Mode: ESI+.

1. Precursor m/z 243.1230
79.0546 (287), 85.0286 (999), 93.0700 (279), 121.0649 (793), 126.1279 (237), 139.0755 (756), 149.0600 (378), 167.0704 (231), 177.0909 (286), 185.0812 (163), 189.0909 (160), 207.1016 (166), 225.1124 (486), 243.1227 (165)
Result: C12H19O5+ fits the precursor and fragments; [M+H]+ of C12H18O5. Structure not assigned. RT 2.3 min.
Assigned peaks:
243.1227: C12H19O5+ precursor
225.1124: C12H17O4+
207.1016: C12H15O3+
189.0909: C12H13O2+
185.0812: C9H13O4+
177.0909: C11H13O2+
167.0704: C9H11O3+
149.0600: C9H9O2+
139.0755: C8H11O2+
121.0649: C8H9O+
93.0700: C7H9+
85.0286: C4H5O2+
79.0546: C6H7+

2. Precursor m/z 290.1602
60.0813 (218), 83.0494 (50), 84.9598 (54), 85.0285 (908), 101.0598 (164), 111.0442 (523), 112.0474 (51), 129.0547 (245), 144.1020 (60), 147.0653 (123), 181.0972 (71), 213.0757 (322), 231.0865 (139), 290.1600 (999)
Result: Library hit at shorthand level: CAR 6:1;O2 | C13H23NO6 | [M+H]+. Class: acylcarnitine. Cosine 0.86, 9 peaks. RT 0.5 min.
Assigned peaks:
290.1600: C13H24NO6+ precursor
231.0865: C10H15O6+
213.0757: C10H13O5+
144.1020: C7H14NO2+
129.0547: C6H9O3+
111.0442: C6H7O2+
101.0598: C5H9O2+
85.0285: C4H5O2+
83.0494: C5H7O+
60.0813: C3H10N+

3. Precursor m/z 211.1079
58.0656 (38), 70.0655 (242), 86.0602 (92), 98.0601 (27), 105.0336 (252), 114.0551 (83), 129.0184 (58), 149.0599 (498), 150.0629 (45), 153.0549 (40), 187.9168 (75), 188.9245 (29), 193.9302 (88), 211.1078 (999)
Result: Composition C10H15N2O3+; not identified further. RT 0.4 min.
Assigned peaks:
211.1078: C10H15N2O3+ precursor
153.0549: C8H9O3+
149.0599: C9H9O2+
114.0551: C5H8NO2+
105.0336: C7H5O+
98.0601: C5H8NO+
86.0602: C4H8NO+
70.0655: C4H8N+
58.0656: C3H8N+

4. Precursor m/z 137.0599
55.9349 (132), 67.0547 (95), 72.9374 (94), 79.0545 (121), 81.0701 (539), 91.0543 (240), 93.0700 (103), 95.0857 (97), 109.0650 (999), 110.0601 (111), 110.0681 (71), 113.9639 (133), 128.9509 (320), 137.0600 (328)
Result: Composition C8H9O2+; not identified further. RT 2.1 min.
Assigned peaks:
137.0600: C8H9O2+ precursor
109.0650: C7H9O+
93.0700: C7H9+
91.0543: C7H7+
81.0701: C6H9+
79.0545: C6H7+
67.0547: C5H7+

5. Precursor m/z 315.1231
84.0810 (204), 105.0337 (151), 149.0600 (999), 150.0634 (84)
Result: No confident match or formula. RT 2.2 min.

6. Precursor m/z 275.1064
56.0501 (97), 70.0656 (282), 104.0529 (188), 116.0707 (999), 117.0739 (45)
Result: C11H19N2O4S+; most likely C11H18N2O4S as [M+H]+. No structure assigned. Class: Carboxylic acids and derivatives. RT 2.2 min.
Ranked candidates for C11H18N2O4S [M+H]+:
CSCCC(NC=O)C(=O)N1CCCC1C(=O)O (in silico), p=23%
not listed, p=77%
Assigned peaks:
116.0707: C5H10NO2+
104.0529: C4H10NS+
70.0656: C4H8N+
56.0501: C3H6N+

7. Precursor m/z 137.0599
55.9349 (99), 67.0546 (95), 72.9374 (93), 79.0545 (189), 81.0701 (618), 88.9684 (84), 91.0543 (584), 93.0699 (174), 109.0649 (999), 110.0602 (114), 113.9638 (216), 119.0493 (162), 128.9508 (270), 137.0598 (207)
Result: Composition C8H9O2+; not identified further. RT 1.4 min.
Assigned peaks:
137.0598: C8H9O2+ precursor
119.0493: C8H7O+
109.0649: C7H9O+
93.0699: C7H9+
91.0543: C7H7+
81.0701: C6H9+
79.0545: C6H7+
67.0546: C5H7+

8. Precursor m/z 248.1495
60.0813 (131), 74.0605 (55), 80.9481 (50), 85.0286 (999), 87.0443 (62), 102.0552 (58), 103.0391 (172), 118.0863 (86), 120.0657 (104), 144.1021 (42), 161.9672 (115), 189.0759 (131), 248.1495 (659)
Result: [M+H]+ of CAR 4:0;O, C11H21NO5 (rule-based lipid annotation). RT 0.3 min.
Assigned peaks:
248.1495: C11H22NO5+ precursor
189.0759: C8H13O5+
144.1021: C7H14NO2+
120.0657: C4H10NO3+
118.0863: C5H12NO2+
103.0391: C4H7O3+
102.0552: C4H8NO2+
87.0443: C4H7O2+
85.0286: C4H5O2+
74.0605: C3H8NO+
60.0813: C3H10N+

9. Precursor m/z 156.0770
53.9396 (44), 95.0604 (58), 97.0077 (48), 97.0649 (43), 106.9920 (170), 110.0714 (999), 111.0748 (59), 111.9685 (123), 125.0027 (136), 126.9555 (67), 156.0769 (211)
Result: C6H9N3O2, seen as [M+H]+; assigned to histidine, NC(Cc1c[nH]cn1)C(=O)O. Class: Carboxylic acids and derivatives. RT 0.5 min.
Ranked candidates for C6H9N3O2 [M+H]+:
histidine, NC(Cc1c[nH]cn1)C(=O)O, p=92%
not listed, p=8%
Assigned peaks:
156.0769: C6H10N3O2+ precursor
110.0714: C5H8N3+ histidine immonium
95.0604: C5H7N2+

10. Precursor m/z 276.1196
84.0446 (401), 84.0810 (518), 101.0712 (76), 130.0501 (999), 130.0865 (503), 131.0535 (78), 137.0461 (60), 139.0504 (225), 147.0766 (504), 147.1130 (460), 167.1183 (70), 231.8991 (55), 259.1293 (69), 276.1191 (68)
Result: Composition C10H18N3O6+; not identified further. Class: Carboxylic acids and derivatives. RT 0.3 min.
Assigned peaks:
276.1191: C10H18N3O6+ precursor
167.1183: C9H15N2O+
147.1130: C6H15N2O2+
147.0766: C5H11N2O3+
139.0504: C6H7N2O2+
130.0865: C6H12NO2+
130.0501: C5H8NO3+
101.0712: C4H9N2O+
84.0810: C5H10N+
84.0446: C4H6NO+

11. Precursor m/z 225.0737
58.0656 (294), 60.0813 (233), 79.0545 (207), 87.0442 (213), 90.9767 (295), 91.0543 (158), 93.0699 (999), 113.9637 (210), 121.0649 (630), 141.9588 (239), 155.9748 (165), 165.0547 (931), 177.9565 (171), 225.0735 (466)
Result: Composition C9H14NaO5+; not identified further. This ion alone may not settle the call. RT 0.7 min.
Assigned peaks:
225.0735: C9H14NaO5+ precursor
165.0547: C9H9O3+
121.0649: C8H9O+
93.0699: C7H9+
91.0543: C7H7+
87.0442: C4H7O2+
79.0545: C6H7+

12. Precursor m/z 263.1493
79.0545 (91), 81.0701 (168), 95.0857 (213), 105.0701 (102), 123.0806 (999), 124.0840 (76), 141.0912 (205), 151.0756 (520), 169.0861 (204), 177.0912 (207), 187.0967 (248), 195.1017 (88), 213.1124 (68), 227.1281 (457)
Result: C12H23O6+; most likely C12H22O6 as [M+H]+. No structure assigned. RT 2.4 min.
Assigned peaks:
227.1281: C12H19O4+
213.1124: C11H17O4+
195.1017: C11H15O3+
187.0967: C9H15O4+
177.0912: C11H13O2+
169.0861: C9H13O3+
151.0756: C9H11O2+
141.0912: C8H13O2+
123.0806: C8H11O+
105.0701: C8H9+
95.0857: C7H11+
81.0701: C6H9+
79.0545: C6H7+

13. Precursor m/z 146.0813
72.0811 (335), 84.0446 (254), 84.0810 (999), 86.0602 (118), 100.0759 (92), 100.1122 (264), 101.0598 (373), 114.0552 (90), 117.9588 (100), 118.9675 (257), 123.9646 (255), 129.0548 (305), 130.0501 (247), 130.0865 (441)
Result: C6H12NO3+; most likely C6H11NO3 as [M+H]+. No structure assigned. RT 0.6 min.
Assigned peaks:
130.0501: C5H8NO3+
129.0548: C6H9O3+
114.0552: C5H8NO2+
101.0598: C5H9O2+
100.0759: C5H10NO+
86.0602: C4H8NO+
84.0810: C5H10N+
84.0446: C4H6NO+
72.0811: C4H10N+

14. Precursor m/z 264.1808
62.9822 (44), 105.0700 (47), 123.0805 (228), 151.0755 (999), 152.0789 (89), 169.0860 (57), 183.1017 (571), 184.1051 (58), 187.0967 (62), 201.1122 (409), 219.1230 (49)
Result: C12H26NO5+; most likely C12H22O5 as [M+NH4]+. No structure assigned. RT 2.5 min.
Assigned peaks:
219.1230: C10H19O5+
201.1122: C10H17O4+
187.0967: C9H15O4+
183.1017: C10H15O3+
169.0860: C9H13O3+
151.0755: C9H11O2+
123.0805: C8H11O+
105.0700: C8H9+

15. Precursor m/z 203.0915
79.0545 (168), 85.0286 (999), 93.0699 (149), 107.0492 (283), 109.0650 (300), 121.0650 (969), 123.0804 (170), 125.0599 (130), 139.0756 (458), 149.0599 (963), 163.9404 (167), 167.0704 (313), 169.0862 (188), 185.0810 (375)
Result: Composition C9H15O5+; not identified further. RT 0.6 min.
Assigned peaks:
185.0810: C9H13O4+
167.0704: C9H11O3+
149.0599: C9H9O2+
139.0756: C8H11O2+
125.0599: C7H9O2+
123.0804: C8H11O+
121.0650: C8H9O+
109.0650: C7H9O+
107.0492: C7H7O+
93.0699: C7H9+
85.0286: C4H5O2+
79.0545: C6H7+

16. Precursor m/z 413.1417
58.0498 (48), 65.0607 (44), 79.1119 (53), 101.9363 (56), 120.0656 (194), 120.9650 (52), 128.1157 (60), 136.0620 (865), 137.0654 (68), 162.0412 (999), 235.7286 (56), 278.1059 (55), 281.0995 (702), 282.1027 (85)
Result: Formula C15H20N6O8, ion [M+H]+. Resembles N6-Threonylcarbamoyladenosine (OC(=O)C(NC(=O)Nc1ncnc2c1ncn2C1OC(CO)C(O)C1O)C(C)O) but not peak for peak; possibly an isomer. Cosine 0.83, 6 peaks. RT 2.0 min.
Assigned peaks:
281.0995: C10H13N6O4+
162.0412: C6H4N5O+
136.0620: C5H6N5+
120.0656: C4H10NO3+

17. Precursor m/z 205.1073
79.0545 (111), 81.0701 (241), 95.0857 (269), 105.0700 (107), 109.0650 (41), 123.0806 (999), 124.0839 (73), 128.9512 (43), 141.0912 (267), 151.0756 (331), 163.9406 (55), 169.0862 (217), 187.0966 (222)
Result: C9H17O5+; most likely C9H16O5 as [M+H]+. No structure assigned. RT 1.7 min.
Assigned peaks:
187.0966: C9H15O4+
169.0862: C9H13O3+
151.0756: C9H11O2+
141.0912: C8H13O2+
123.0806: C8H11O+
109.0650: C7H9O+
105.0700: C8H9+
95.0857: C7H11+
81.0701: C6H9+
79.0545: C6H7+

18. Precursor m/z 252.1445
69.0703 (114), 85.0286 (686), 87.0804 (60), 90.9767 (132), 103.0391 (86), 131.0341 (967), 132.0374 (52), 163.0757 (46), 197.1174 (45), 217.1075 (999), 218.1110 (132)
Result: C10H22NO6+; most likely C10H18O6 as [M+NH4]+. No structure assigned. RT 2.0 min.
Assigned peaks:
217.1075: C10H17O5+
163.0757: C10H11O2+
131.0341: C5H7O4+
103.0391: C4H7O3+
87.0804: C5H11O+
85.0286: C4H5O2+
69.0703: C5H9+

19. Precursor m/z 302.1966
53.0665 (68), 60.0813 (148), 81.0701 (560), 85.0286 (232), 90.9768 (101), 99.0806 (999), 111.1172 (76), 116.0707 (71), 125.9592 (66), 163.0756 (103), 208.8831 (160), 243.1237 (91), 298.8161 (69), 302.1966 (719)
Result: Composition C15H28NO5+; not identified further. RT 2.2 min.
Assigned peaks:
302.1966: C15H28NO5+ precursor
243.1237: C12H19O5+
163.0756: C10H11O2+
116.0707: C5H10NO2+
111.1172: C8H15+
99.0806: C6H11O+
85.0286: C4H5O2+
81.0701: C6H9+
60.0813: C3H10N+

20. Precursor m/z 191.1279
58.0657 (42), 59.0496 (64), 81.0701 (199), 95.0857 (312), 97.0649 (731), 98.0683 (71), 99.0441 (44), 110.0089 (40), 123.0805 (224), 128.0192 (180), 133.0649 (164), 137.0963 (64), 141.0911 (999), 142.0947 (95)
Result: C9H19O4+; most likely C9H18O4 as [M+H]+. No structure assigned. RT 2.1 min.
Ranked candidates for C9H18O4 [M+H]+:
2-(methoxymethyl)-4,6-dimethyloxane-3,5-diol, COCC1OC(C)C(O)C(C)C1O, p=4%
methyl (6S)-6,8-dihydroxyoctanoate, COC(=O)CCCCC(O)CCO, p=4%
2-(methoxymethyl)-5,6-dimethyloxane-3,4-diol, COCC1OC(C)C(C)C(O)C1O, p=4%
not listed, p=88%
Assigned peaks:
141.0911: C8H13O2+
137.0963: C9H13O+
123.0805: C8H11O+
99.0441: C5H7O2+
97.0649: C6H9O+
95.0857: C7H11+
81.0701: C6H9+
59.0496: C3H7O+

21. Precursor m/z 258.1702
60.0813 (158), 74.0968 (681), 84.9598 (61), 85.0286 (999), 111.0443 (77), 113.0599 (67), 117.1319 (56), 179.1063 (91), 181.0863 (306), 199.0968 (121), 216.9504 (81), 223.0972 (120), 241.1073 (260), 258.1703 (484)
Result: Fragments are those of a acylcarnitine. Mass fits CAR 6:1, C13H23NO4, as [M+H]+. RT 2.1 min.
Assigned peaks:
258.1703: C13H24NO4+ precursor
199.0968: C10H15O4+
181.0863: C10H13O3+
179.1063: C11H15O2+
113.0599: C6H9O2+
111.0443: C6H7O2+
85.0286: C4H5O2+
74.0968: C4H12N+
60.0813: C3H10N+

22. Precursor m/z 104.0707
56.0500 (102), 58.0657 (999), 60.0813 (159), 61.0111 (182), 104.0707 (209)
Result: C4H10NO2+; most likely C4H9NO2 as [M+H]+. No structure assigned. Class: Carboxylic acids and derivatives. RT 0.3 min.
Ranked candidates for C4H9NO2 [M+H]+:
2-aminobutyric acid, CCC(N)C(=O)O, p=10%
N-Ethylglycine, CCNCC(=O)O, p=3%
Dimethylglycine, CN(C)CC(=O)O, p=3%
not listed, p=84%
Assigned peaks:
104.0707: C4H10NO2+ precursor
60.0813: C3H10N+
58.0657: C3H8N+
56.0500: C3H6N+

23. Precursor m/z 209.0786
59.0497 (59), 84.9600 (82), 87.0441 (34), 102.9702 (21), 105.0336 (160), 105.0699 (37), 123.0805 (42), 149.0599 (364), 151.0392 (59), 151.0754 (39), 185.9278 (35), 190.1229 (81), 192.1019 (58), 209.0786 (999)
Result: C9H14NaO4+; most likely C9H14O4 as [M+Na]+. No structure assigned. This ion alone may not settle the call. RT 2.1 min.
Assigned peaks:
209.0786: C9H14NaO4+ precursor
151.0754: C9H11O2+
149.0599: C9H9O2+
123.0805: C8H11O+
105.0699: C8H9+
105.0336: C7H5O+
87.0441: C4H7O2+
59.0497: C3H7O+

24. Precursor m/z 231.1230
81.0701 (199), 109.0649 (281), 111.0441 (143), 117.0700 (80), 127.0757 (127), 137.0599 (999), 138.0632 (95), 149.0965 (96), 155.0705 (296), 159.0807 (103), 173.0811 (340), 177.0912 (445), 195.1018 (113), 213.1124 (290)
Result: C11H19O5+; most likely C11H18O5 as [M+H]+. No structure assigned. RT 2.0 min.
Assigned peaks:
213.1124: C11H17O4+
195.1018: C11H15O3+
177.0912: C11H13O2+
173.0811: C8H13O4+
159.0807: C11H11O+
155.0705: C8H11O3+
149.0965: C10H13O+
137.0599: C8H9O2+
127.0757: C7H11O2+
117.0700: C9H9+
111.0441: C6H7O2+
109.0649: C7H9O+
81.0701: C6H9+

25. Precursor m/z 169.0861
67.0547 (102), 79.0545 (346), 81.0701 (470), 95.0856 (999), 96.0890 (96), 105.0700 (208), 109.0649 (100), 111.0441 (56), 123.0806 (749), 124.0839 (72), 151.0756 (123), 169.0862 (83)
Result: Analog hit: Terrein | CCCC1CC(=O)C(=O)C1=O | [M+H]+ | delta +14.0157 | +CH2. 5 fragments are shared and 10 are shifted. Ion C9H13O3+, neutral C9H12O3. Most simply one more CH2 (methylated form or homolog), position undetermined. The formula is firmer than the structure. RT 2.3 min.
Assigned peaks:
169.0862: C9H13O3+ precursor
151.0756: C9H11O2+
123.0806: C8H11O+
111.0441: C6H7O2+
109.0649: C7H9O+
105.0700: C8H9+
95.0856: C7H11+
81.0701: C6H9+
79.0545: C6H7+
67.0547: C5H7+

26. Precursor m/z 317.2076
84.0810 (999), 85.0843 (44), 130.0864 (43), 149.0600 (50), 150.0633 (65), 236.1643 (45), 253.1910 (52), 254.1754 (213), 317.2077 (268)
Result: C15H29N2O5+; most likely C15H28N2O5 as [M+H]+. No structure assigned. Class: Carboxylic acids and derivatives. RT 2.2 min.
Ranked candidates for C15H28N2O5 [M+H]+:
9-[[(5S)-5-amino-5-carboxypentyl]amino]-9-oxononanoic acid, NC(CCCCNC(=O)CCCCCCCC(=O)O)C(=O)O, p=34%
9-[[(1S)-5-amino-1-carboxypentyl]amino]-9-oxononanoic acid, NCCCCC(NC(=O)CCCCCCCC(=O)O)C(=O)O (in silico), p=13%
not listed, p=53%
Assigned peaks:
317.2077: C15H29N2O5+ precursor
254.1754: C14H24NO3+
253.1910: C14H25N2O2+
236.1643: C14H22NO2+
149.0600: C9H9O2+
130.0864: C6H12NO2+
84.0810: C5H10N+

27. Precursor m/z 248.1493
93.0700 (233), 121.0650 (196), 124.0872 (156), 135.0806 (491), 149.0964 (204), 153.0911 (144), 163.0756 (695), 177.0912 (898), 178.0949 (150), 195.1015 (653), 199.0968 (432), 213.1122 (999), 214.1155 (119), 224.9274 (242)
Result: C11H22NO5+; most likely C11H18O5 as [M+NH4]+. No structure assigned. RT 2.0 min.
Assigned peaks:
213.1122: C11H17O4+
199.0968: C10H15O4+
195.1015: C11H15O3+
177.0912: C11H13O2+
163.0756: C10H11O2+
153.0911: C9H13O2+
149.0964: C10H13O+
135.0806: C9H11O+
121.0650: C8H9O+
93.0700: C7H9+

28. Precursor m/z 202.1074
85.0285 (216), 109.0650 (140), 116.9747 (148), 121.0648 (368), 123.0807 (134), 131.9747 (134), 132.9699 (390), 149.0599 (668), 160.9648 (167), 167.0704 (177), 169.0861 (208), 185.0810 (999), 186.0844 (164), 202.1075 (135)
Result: C9H16NO4+; most likely C9H12O4 as [M+NH4]+. No structure assigned. RT 1.0 min.
Ranked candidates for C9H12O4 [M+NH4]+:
6-(5-oxooxolan-2-yl)oxan-2-one, O=C1CCCC(C2CCC(=O)O2)O1, p=10%
O=C1CCC(CC2CCC(=O)O2)O1 (in silico), p=5%
not listed, p=85%
Assigned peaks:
202.1075: C9H16NO4+ precursor
185.0810: C9H13O4+
167.0704: C9H11O3+
149.0599: C9H9O2+
123.0807: C8H11O+
121.0648: C8H9O+
109.0650: C7H9O+
85.0285: C4H5O2+

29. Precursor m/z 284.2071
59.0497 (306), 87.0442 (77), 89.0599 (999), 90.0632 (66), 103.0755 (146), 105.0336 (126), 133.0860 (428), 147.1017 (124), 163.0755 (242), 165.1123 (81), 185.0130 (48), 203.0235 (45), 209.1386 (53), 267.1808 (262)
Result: C12H30NO6+; most likely C12H26O6 as [M+NH4]+. No structure assigned. Class: Organooxygen compounds. RT 2.2 min.
Ranked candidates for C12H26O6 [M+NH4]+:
CC(CO)OCC(C)OCCOCCOCCO (in silico), p=5%
CC(O)COC(C)COCCOCCOCCO (in silico), p=5%
COCCOCCOCCOCCOC(C)CO, p=3%
not listed, p=87%
Assigned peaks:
267.1808: C12H27O6+
209.1386: C9H21O5+
165.1123: C7H17O4+
147.1017: C7H15O3+
133.0860: C6H13O3+
105.0336: C7H5O+
103.0755: C5H11O2+
89.0599: C4H9O2+
87.0442: C4H7O2+
59.0497: C3H7O+

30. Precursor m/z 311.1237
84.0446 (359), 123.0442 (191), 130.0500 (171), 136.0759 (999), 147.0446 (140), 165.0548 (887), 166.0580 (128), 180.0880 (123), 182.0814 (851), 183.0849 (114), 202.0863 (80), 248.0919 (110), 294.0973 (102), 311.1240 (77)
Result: [M+H]+, C14H18N2O6, C(N)(CCC(O)=NC(Cc1ccc(O)cc1)C(=O)O)C(=O)O, Glutamyltyrosine [level 2]. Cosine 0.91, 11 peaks. RT 0.5 min.
Assigned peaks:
311.1240: C14H19N2O6+ precursor
294.0973: C14H16NO6+
248.0919: C13H14NO4+
202.0863: C12H12NO2+
182.0814: C9H12NO3+
165.0548: C9H9O3+ (*C(Cc1ccc(O)cc1)C(=O)O)
147.0446: C9H7O2+
136.0759: C8H10NO+ tyrosine immonium
130.0500: C5H8NO3+
123.0442: C7H7O2+
84.0446: C4H6NO+

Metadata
Sample origin: Mus musculus
Instrument: Q Exactive
Sample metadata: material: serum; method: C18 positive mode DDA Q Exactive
Project: Maternal Infant Mouse Antibiotics
